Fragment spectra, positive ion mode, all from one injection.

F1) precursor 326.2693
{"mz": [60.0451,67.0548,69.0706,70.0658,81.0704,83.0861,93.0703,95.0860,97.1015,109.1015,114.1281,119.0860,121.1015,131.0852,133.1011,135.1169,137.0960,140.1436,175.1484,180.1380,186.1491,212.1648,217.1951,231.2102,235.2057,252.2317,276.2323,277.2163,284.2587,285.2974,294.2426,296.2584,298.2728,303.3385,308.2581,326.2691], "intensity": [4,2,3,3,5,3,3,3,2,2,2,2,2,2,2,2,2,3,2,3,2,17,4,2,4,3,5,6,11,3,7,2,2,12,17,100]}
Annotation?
Composition C19H36NO3+; not identified further. Estimated probability 0.99. Eluted at 860 s.
Fragment ions: 326.2691: C19H36NO3+ (precursor); 296.2584: C18H34NO2+; 294.2426: C18H32NO2+; 284.2587: C17H34NO2+; 277.2163: C18H29O2+; 276.2323: C18H30NO+; 235.2057: C16H27O+; 217.1951: C16H25+; 212.1648: C12H22NO2+; 186.1491: C10H20NO2+; 180.1380: C11H18NO+; 175.1484: C13H19+; 140.1436: C9H18N+; 137.0960: C9H13O+; 135.1169: C10H15+; 133.1011: C10H13+; 131.0852: C10H11+; 121.1015: C9H13+; 119.0860: C9H11+; 114.1281: C7H16N+; 109.1015: C8H13+; 97.1015: C7H13+; 95.0860: C7H11+; 93.0703: C7H9+; 83.0861: C6H11+; 81.0704: C6H9+; 70.0658: C4H8N+; 69.0706: C5H9+; 67.0548: C5H7+; 60.0451: C2H6NO+

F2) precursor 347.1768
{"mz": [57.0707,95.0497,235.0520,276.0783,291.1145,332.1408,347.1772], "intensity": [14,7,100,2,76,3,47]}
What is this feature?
Ion C20H28O3P+, likely [M+H]+ of C20H27O3P; structure open. Estimated probability 0.99. Eluted at 890 s.
Fragment ions: 347.1772: C20H28O3P+ (precursor); 291.1145: C16H20O3P+; 235.0520: C12H12O3P+; 57.0707: C4H9+
Chance of each structure for C20H27O3P [M+H]+: CC(C)(C)c1ccc(O[PH](=O)Oc2ccc(C(C)(C)C)cc2)cc1 (in silico): 0.11; bis(4-butan-2-ylphenyl) hydrogen phosphite, CCC(C)c1ccc(OP(O)Oc2ccc(C(C)CC)cc2)cc1: 0.06; bis(3-tert-butylphenyl) hydrogen phosphite, CC(C)(C)c1cccc(OP(O)Oc2cccc(C(C)(C)C)c2)c1: 0.04; CC(C)(C)c1ccccc1O[PH](=O)Oc1ccccc1C(C)(C)C (in silico): 0.03; (4-tert-butylphenoxy)-(4-tert-butylphenyl)phosphinic acid, CC(C)(C)c1ccc(OP(=O)(O)c2ccc(C(C)(C)C)cc2)cc1: 0.03; something else: 0.73

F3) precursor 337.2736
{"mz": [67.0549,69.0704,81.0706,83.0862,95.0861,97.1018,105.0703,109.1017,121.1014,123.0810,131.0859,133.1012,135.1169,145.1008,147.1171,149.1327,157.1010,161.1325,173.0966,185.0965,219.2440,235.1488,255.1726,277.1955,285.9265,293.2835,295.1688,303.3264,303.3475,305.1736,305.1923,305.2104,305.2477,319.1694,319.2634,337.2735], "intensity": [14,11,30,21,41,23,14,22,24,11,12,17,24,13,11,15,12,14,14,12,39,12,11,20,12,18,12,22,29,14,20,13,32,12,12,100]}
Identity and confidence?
Composition C21H37O3+; not identified further. Estimated probability 0.99. Eluted at 808 s.
Fragment ions: 337.2735: C21H37O3+ (precursor); 319.2634: C21H35O2+; 305.2477: C20H33O2+; 173.0966: C12H13O+; 161.1325: C12H17+; 157.1010: C12H13+; 149.1327: C11H17+; 147.1171: C11H15+; 145.1008: C11H13+; 135.1169: C10H15+; 133.1012: C10H13+; 131.0859: C10H11+; 123.0810: C8H11O+; 121.1014: C9H13+; 109.1017: C8H13+; 105.0703: C8H9+; 97.1018: C7H13+; 95.0861: C7H11+; 83.0862: C6H11+; 81.0706: C6H9+; 69.0704: C5H9+; 67.0549: C5H7+
Chance of each structure for C21H36O3 [M+H]+: Pregnanetriol, CC(O)C1(O)CCC2C3CCC4CC(O)CCC4(C)C3CCC21C: 0.24; COC1(OC)CCC2(C)C(CCC3C4CCC(O)C4(C)CCC32)C1: 0.07; COC1(OC)CCC2(C)C(CCC3C2CCC2(C)CCCC32O)C1: 0.05; something else: 0.64

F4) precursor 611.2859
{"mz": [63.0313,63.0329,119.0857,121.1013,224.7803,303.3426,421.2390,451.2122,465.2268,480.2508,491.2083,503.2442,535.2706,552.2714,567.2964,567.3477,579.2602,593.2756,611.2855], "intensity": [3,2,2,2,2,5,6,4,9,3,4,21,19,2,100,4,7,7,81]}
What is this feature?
Ion C35H39N4O6+, likely [M+H]+ of C35H38N4O6; structure open. Class: Tetrapyrroles and derivatives. Estimated probability 0.96. Eluted at 823 s.
Fragment ions: 611.2855: C35H39N4O6+ (precursor); 593.2756: C35H37N4O5+; 579.2602: C34H35N4O5+; 567.2964: C34H39N4O4+; 535.2706: C33H35N4O3+
Chance of each structure for C35H38N4O6 [M+H]+: CCC1c2cc3[nH]c4c(c3C)C(=O)C(C(=O)O)c4c3nc(cc4[nH]c(cc(n2)C1C)c(C(C)=O)c4C)C(C)C3CCC(=O)OC: 0.19; CCC1c2cc3[nH]c4c(c3C)C(=O)C(C(=O)OC)c4c3nc(cc4[nH]c(cc(n2)C1C)c(C(C)=O)c4C)C(C)C3CCC(=O)O: 0.04; something else: 0.77

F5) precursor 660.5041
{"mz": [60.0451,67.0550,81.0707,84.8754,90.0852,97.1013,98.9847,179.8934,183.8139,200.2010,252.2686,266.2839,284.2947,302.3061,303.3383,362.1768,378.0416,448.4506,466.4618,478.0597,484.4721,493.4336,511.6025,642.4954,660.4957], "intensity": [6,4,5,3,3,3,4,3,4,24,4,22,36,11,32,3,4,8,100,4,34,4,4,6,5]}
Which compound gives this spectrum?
Ion C36H70NO9+, likely [M+H]+ of C36H69NO9; structure open. Estimated probability 0.96. Eluted at 893 s.
Fragment ions: 642.4954: C36H68NO8+; 466.4618: C30H60NO2+; 302.3061: C18H40NO2+; 284.2947: C18H38NO+; 200.2010: C12H26NO+; 81.0707: C6H9+; 60.0451: C2H6NO+
Chance of each structure for C36H69NO9 [M+H]+: CCCCCCCCCCCCCCCC(O)C(COC1OC(C(=O)O)C(O)C(O)C1O)NC(=O)CCCCCCCCCCC (in silico): 0.20; something else: 0.80

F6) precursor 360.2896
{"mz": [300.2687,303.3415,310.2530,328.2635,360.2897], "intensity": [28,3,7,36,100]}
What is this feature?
Composition C23H38NO2+; not identified further. Estimated probability 0.99. Eluted at 892 s.
Fragment ions: 360.2897: C23H38NO2+ (precursor); 328.2635: C22H34NO+; 310.2530: C22H32N+; 300.2687: C21H34N+

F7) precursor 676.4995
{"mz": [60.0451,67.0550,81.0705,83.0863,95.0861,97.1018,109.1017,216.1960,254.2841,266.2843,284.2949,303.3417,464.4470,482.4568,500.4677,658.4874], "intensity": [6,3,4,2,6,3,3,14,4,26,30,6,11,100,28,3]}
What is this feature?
Ion C36H70NO10+, likely [M+H]+ of C36H69NO10; structure open. Estimated probability 0.96. Eluted at 879 s.
Fragment ions: 500.4677: C30H62NO4+; 482.4568: C30H60NO3+; 464.4470: C30H58NO2+; 284.2949: C18H38NO+; 266.2843: C18H36N+; 254.2841: C17H36N+; 216.1960: C12H26NO2+; 95.0861: C7H11+; 60.0451: C2H6NO+
Chance of each structure for C36H69NO10 [M+H]+: CCCCCCCCCCCCCCCC(O)C(COC1OC(C(=O)O)C(O)C(O)C1O)NC(=O)C(O)CCCCCCCCCC (in silico): 0.19; something else: 0.81

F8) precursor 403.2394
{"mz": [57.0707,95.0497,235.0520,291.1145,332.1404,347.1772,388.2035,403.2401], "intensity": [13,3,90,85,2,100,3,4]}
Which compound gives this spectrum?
Ion C24H36O3P+, likely [M+H]+ of C24H35O3P; structure open. Estimated probability 0.97. Eluted at 889 s.
Fragment ions: 403.2401: C24H36O3P+ (precursor); 347.1772: C20H28O3P+; 291.1145: C16H20O3P+; 235.0520: C12H12O3P+; 57.0707: C4H9+
Chance of each structure for C24H35O3P [M+H]+: CC(C)(C)c1ccc(OP(O)Oc2ccc(C(C)(C)C)cc2C(C)(C)C)cc1: 0.12; CC(C)(C)c1ccc(OP(O)Oc2ccccc2C(C)(C)C)c(C(C)(C)C)c1: 0.09; CCCCOP(Oc1ccc(C(C)(C)C)cc1)Oc1ccc(C(C)(C)C)cc1 (in silico): 0.04; something else: 0.75

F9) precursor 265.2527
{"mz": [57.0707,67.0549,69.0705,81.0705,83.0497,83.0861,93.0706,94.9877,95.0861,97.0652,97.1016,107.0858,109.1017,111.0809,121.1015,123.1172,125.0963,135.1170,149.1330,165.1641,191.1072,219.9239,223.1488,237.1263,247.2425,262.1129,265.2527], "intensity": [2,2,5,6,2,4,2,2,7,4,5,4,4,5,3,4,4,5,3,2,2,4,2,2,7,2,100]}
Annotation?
Composition C18H33O+; not identified further. Estimated probability 1.00. Eluted at 857 s.
Fragment ions: 265.2527: C18H33O+ (precursor); 247.2425: C18H31+; 165.1641: C12H21+; 149.1330: C11H17+; 135.1170: C10H15+; 125.0963: C8H13O+; 123.1172: C9H15+; 121.1015: C9H13+; 111.0809: C7H11O+; 109.1017: C8H13+; 107.0858: C8H11+; 97.1016: C7H13+; 97.0652: C6H9O+; 95.0861: C7H11+; 93.0706: C7H9+; 83.0861: C6H11+; 83.0497: C5H7O+; 81.0705: C6H9+; 69.0705: C5H9+; 67.0549: C5H7+; 57.0707: C4H9+

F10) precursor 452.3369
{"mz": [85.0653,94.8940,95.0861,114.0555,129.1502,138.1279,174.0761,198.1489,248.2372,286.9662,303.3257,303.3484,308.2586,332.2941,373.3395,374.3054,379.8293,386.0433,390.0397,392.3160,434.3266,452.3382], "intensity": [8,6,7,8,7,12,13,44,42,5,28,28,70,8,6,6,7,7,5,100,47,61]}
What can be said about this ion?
Ion C26H46NO5+, likely [M+H]+ of C26H45NO5; structure open. Estimated probability 0.84. Eluted at 843 s.
Fragment ions: 452.3382: C26H46NO5+ (precursor); 434.3266: C26H44NO4+; 392.3160: C24H42NO3+; 374.3054: C24H40NO2+; 308.2586: C19H34NO2+; 248.2372: C17H30N+; 198.1489: C11H20NO2+; 174.0761: C7H12NO4+; 138.1279: C9H16N+; 114.0555: C5H8NO2+; 95.0861: C7H11+; 85.0653: C5H9O+

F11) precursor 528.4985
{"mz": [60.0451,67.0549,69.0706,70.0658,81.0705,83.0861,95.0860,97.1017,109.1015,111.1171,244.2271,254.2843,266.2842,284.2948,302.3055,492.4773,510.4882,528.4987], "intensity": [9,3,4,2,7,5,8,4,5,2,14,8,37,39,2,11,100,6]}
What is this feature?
Composition C32H66NO4+; not identified further. Estimated probability 1.00. Eluted at 808 s.
Fragment ions: 528.4987: C32H66NO4+ (precursor); 510.4882: C32H64NO3+; 492.4773: C32H62NO2+; 284.2948: C18H38NO+; 266.2842: C18H36N+; 254.2843: C17H36N+; 244.2271: C14H30NO2+; 109.1015: C8H13+; 97.1017: C7H13+; 95.0860: C7H11+; 83.0861: C6H11+; 81.0705: C6H9+; 69.0706: C5H9+; 60.0451: C2H6NO+

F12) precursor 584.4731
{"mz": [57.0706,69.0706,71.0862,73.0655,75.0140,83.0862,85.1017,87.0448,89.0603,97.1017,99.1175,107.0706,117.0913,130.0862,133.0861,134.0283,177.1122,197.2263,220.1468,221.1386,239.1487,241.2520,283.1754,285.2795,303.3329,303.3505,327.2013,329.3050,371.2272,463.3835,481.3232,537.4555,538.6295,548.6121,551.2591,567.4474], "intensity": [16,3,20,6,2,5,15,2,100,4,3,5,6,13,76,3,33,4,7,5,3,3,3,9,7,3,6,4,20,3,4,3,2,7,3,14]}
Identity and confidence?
Composition C30H66NO9+; not identified further. Estimated probability 0.97. Eluted at 813 s.
Fragment ions: 567.4474: C30H63O9+; 327.2013: C14H31O8+; 285.2795: C18H37O2+; 221.1386: C10H21O5+; 177.1122: C8H17O4+; 133.0861: C6H13O3+; 117.0913: C6H13O2+; 107.0706: C4H11O3+; 89.0603: C4H9O2+; 85.1017: C6H13+; 83.0862: C6H11+; 73.0655: C4H9O+; 71.0862: C5H11+; 57.0706: C4H9+

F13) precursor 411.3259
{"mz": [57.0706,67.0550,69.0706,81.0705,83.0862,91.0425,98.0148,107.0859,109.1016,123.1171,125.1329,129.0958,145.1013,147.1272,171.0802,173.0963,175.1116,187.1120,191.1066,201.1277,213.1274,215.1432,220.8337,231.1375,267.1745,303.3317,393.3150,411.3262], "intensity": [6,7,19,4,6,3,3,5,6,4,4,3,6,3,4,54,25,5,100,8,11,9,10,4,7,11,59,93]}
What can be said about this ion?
Ion C28H43O2+, likely [M+H]+ of C28H42O2; structure open. Class: Steroids and steroid derivatives. Estimated probability 0.87. Eluted at 857 s.
Fragment ions: 411.3262: C28H43O2+ (precursor); 393.3150: C28H41O+; 267.1745: C19H23O+; 215.1432: C15H19O+; 213.1274: C15H17O+; 201.1277: C14H17O+; 191.1066: C12H15O2+; 187.1120: C13H15O+; 175.1116: C12H15O+; 173.0963: C12H13O+; 145.1013: C11H13+; 109.1016: C8H13+; 107.0859: C8H11+; 83.0862: C6H11+; 81.0705: C6H9+; 69.0706: C5H9+; 67.0550: C5H7+; 57.0706: C4H9+
Chance of each structure: CC(C)C(C)C=CC(C)C1CCC2C3=C(CCC21C)C1(C)CCC(O)CC1=CC3=O as [M+H]+: 0.44; Ergosterol peroxide, CC(C)C(C)C=CC(C)C1CCC2C1(C)CCC1C23C=CC2(CC(O)CCC12C)OO3 as [M+H-H2O]+: 0.04; something else: 0.52

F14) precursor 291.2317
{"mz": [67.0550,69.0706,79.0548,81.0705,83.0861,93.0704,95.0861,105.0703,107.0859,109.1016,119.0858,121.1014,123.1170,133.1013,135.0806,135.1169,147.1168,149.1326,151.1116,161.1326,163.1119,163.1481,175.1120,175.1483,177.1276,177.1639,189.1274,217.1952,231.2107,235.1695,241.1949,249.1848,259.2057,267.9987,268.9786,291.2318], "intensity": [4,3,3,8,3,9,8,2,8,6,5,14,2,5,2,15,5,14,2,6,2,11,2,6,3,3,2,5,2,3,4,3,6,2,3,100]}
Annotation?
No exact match. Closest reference: FA 18:3;O ([M+H-H2O]+ 277.2162), shifted by +14.0157 (+CH2). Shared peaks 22, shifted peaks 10. Ion formula C19H31O2+. Most simply one more CH2 (methylated form or homolog), position undetermined. The link is tentative. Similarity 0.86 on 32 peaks. Eluted at 809 s.
Fragment ions: 291.2318: C19H31O2+ (precursor); 259.2057: C18H27O+; 249.1848: C16H25O2+; 241.1949: C18H25+; 235.1695: C15H23O2+; 231.2107: C17H27+; 217.1952: C16H25+; 189.1274: C13H17O+; 177.1639: C13H21+; 177.1276: C12H17O+; 175.1483: C13H19+; 175.1120: C12H15O+; 163.1481: C12H19+; 163.1119: C11H15O+; 161.1326: C12H17+; 149.1326: C11H17+; 147.1168: C11H15+; 135.1169: C10H15+; 133.1013: C10H13+; 123.1170: C9H15+; 121.1014: C9H13+; 119.0858: C9H11+; 109.1016: C8H13+; 107.0859: C8H11+; 105.0703: C8H9+; 95.0861: C7H11+; 93.0704: C7H9+; 83.0861: C6H11+; 81.0705: C6H9+; 79.0548: C6H7+

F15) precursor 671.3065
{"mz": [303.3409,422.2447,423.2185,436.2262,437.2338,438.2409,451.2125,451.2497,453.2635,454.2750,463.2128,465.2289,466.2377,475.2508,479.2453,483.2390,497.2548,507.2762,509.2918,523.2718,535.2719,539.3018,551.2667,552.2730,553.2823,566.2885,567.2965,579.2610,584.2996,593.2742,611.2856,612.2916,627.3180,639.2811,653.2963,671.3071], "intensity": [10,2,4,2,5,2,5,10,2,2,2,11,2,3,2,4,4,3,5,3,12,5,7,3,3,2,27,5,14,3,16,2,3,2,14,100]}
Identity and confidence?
C36H47O12+ fits the precursor and fragments; [M+H]+ of C36H46O12. Structure not assigned. Eluted at 819 s.
Fragment ions: 671.3071: C36H47O12+ (precursor); 653.2963: C36H45O11+; 639.2811: C35H43O11+; 627.3180: C35H47O10+; 611.2856: C34H43O10+; 593.2742: C34H41O9+; 584.2996: C33H44O9+•; 579.2610: C33H39O9+; 567.2965: C33H43O8+; 553.2823: C32H41O8+; 552.2730: C32H40O8+•; 551.2667: C32H39O8+; 539.3018: C32H43O7+; 535.2719: C32H39O7+; 523.2718: C31H39O7+; 509.2918: C31H41O6+; 507.2762: C31H39O6+; 497.2548: C29H37O7+; 483.2390: C28H35O7+; 479.2453: C29H35O6+; 465.2289: C28H33O6+; 463.2128: C28H31O6+; 453.2635: C28H37O5+; 451.2497: C28H35O5+; 451.2125: C27H31O6+; 437.2338: C27H33O5+; 423.2185: C26H31O5+

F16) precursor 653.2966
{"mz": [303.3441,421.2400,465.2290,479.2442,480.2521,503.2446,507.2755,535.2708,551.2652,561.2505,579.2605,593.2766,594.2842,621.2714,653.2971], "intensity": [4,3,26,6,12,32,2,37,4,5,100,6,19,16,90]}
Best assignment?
Ion C37H41N4O7+, likely [M+H]+ of C37H40N4O7; structure open. Estimated probability 0.96. Eluted at 883 s.
Fragment ions: 653.2971: C37H41N4O7+ (precursor); 621.2714: C36H37N4O6+; 594.2842: C35H38N4O5+•; 593.2766: C35H37N4O5+; 579.2605: C34H35N4O5+; 561.2505: C34H33N4O4+
Chance of each structure for C37H40N4O7 [M+H]+: C=Cc1c(C)c2cc3nc(c4c5nc(cc6[nH]c(cc1[nH]2)c(C)c6CC)C(C)=C5C(=O)OC4(OC)C(=O)OC)C(CCC(=O)OC)C3C: 0.30; C=Cc1c2[nH]c(c1C)C=C1N=C(C(=C(O)C(=O)OC)C3=NC(=CC4=NC(=C2)C(C)=C4CC)C(C)=C3C(=O)OC)C(CCC(=O)OC)C1C: 0.24; CCC1=C(C=O)c2cc3[nH]c(cc4nc(c5c6[nH]c(cc1n2)c(C)c6C(=O)C5(OC)C(=O)OC)C(CCC(=O)OC)C4C)c(C)c3CC (in silico): 0.03; something else: 0.43

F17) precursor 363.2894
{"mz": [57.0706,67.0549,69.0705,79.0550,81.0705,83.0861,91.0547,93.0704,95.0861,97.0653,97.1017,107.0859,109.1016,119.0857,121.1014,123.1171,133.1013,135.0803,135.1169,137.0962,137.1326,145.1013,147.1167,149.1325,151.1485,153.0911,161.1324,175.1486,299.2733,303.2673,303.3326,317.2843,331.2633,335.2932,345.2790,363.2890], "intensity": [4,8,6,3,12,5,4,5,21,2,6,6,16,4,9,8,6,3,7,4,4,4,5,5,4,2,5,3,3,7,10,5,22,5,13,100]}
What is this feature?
Composition C23H39O3+; not identified further. Estimated probability 1.00. Eluted at 829 s.
Fragment ions: 363.2890: C23H39O3+ (precursor); 345.2790: C23H37O2+; 331.2633: C22H35O2+; 317.2843: C22H37O+; 299.2733: C22H35+; 175.1486: C13H19+; 161.1324: C12H17+; 153.0911: C9H13O2+; 151.1485: C11H19+; 149.1325: C11H17+; 147.1167: C11H15+; 145.1013: C11H13+; 137.1326: C10H17+; 137.0962: C9H13O+; 135.1169: C10H15+; 135.0803: C9H11O+; 133.1013: C10H13+; 123.1171: C9H15+; 121.1014: C9H13+; 119.0857: C9H11+; 109.1016: C8H13+; 107.0859: C8H11+; 97.1017: C7H13+; 97.0653: C6H9O+; 95.0861: C7H11+; 93.0704: C7H9+; 91.0547: C7H7+; 83.0861: C6H11+; 81.0705: C6H9+; 79.0550: C6H7+; 69.0705: C5H9+; 67.0549: C5H7+; 57.0706: C4H9+

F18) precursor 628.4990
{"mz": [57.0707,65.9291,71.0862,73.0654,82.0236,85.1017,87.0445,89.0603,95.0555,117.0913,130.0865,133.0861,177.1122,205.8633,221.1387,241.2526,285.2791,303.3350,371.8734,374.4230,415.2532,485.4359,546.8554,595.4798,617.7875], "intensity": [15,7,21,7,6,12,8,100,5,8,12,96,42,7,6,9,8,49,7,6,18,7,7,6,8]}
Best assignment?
Ion C32H70NO10+, likely [M+NH4]+ of C32H66O10; structure open. Estimated probability 0.94. Eluted at 813 s.
Fragment ions: 285.2791: C18H37O2+; 241.2526: C16H33O+; 221.1387: C10H21O5+; 177.1122: C8H17O4+; 133.0861: C6H13O3+; 117.0913: C6H13O2+; 89.0603: C4H9O2+; 87.0445: C4H7O2+; 85.1017: C6H13+; 73.0654: C4H9O+; 71.0862: C5H11+; 57.0707: C4H9+
Chance of each structure for C32H66O10 [M+NH4]+: CCCCCCCCCCCCCCOCCOCCOCCOCCOCCOCCOCCOCCOCCO: 0.50; something else: 0.50

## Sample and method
Listed for the study as a whole: Synechococcus, environmental samples
Instrument: Orbitrap QExactive HF
Preparation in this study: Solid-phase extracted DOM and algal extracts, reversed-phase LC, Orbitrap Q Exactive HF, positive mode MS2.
Sample: material: mixture of algal extract and marine DOM
Dataset: DOM Interlab-LCMS 2021 - lab15
